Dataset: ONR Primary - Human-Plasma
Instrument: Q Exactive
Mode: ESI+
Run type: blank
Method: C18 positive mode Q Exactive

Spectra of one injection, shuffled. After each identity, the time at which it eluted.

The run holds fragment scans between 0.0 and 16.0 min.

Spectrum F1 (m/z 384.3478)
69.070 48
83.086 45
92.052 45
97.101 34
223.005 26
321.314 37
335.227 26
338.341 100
Ion C23H46NO3+, likely [M+H]+ of C23H45NO3; structure open. Confidence 0.90. It comes off at 2.84 min.
Structure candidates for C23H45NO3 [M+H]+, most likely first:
  Serinolamide A, CCCCCCCCCCCCCC=CCCC(=O)N(C)C(CO)COC: 43%
  none of these: 57%
Fragment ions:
  69.070: C5H9+
  83.086: C6H11+
  97.101: C7H13+
  321.314: C22H41O+ (CH5NO2 lost)
  338.341: C22H44NO+ (CH2O2 lost)

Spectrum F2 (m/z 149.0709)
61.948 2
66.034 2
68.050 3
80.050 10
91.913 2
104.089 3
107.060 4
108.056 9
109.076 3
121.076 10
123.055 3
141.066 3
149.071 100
Composition C8H9N2O+; not identified further. May be an in-source fragment. Confidence 1.00. It comes off at 5.71 min.
Fragment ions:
  66.034: C4H4N+ (C4H5NO lost)
  68.050: C4H6N+ (C4H3NO lost)
  80.050: C5H6N+ (C3H3NO lost)
  107.060: C6H7N2+ (C2H2O lost)
  121.076: C7H9N2+ (CO lost)
  123.055: C6H7N2O+ (C2H2 lost)
  149.071: precursor

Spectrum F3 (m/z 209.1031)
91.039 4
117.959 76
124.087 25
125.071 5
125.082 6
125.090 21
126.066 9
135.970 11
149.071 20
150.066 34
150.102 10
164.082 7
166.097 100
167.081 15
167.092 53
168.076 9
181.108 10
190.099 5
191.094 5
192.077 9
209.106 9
Composition C9H13N4O2+; not identified further. Confidence 0.99. It comes off at 5.75 min.
Fragment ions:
  124.087: C6H10N3+ (C3H3NO2 lost)
  125.071: C6H9N2O+ (C3H4N2O lost)
  125.082: C5H9N4+ (C4H4O2 lost)
  126.066: C5H8N3O+ (C4H5NO lost)
  149.071: C8H9N2O+ (CH4N2O lost)
  150.066: C7H8N3O+ (C2H5NO lost)
  150.102: C8H12N3+ (CHNO2 lost)
  164.082: C8H10N3O+ (CH3NO lost)
  166.097: C8H12N3O+ (HNCO lost)
  167.081: C8H11N2O2+ (CH2N2 lost)
  168.076: C7H10N3O2+ (C2H3N lost)
  181.108: C8H13N4O+ (CO lost)
  192.077: C9H10N3O2+ (NH3 lost)

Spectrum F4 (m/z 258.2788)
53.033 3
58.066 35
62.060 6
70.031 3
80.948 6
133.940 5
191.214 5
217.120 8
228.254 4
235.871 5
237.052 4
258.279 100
Composition C16H36NO+; not identified further. Confidence 0.95. It comes off at 13.92 min.
Fragment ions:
  58.066: C3H8N+
  62.060: C2H8NO+
  258.279: precursor

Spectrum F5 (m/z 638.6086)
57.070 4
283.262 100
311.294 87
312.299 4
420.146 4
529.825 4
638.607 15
Composition C40H80NO4+; not identified further. Confidence 0.95. It comes off at 13.90 min.
Fragment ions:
  283.262: C18H35O2+
  311.294: C20H39O2+
  638.607: precursor

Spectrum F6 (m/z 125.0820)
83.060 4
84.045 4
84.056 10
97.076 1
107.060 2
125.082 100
Composition C5H9N4+; not identified further. Confidence 1.00. It comes off at 13.80 min.
Fragment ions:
  83.060: C4H7N2+ (CH2N2 lost)
  84.056: C3H6N3+ (C2H3N lost)
  125.082: precursor
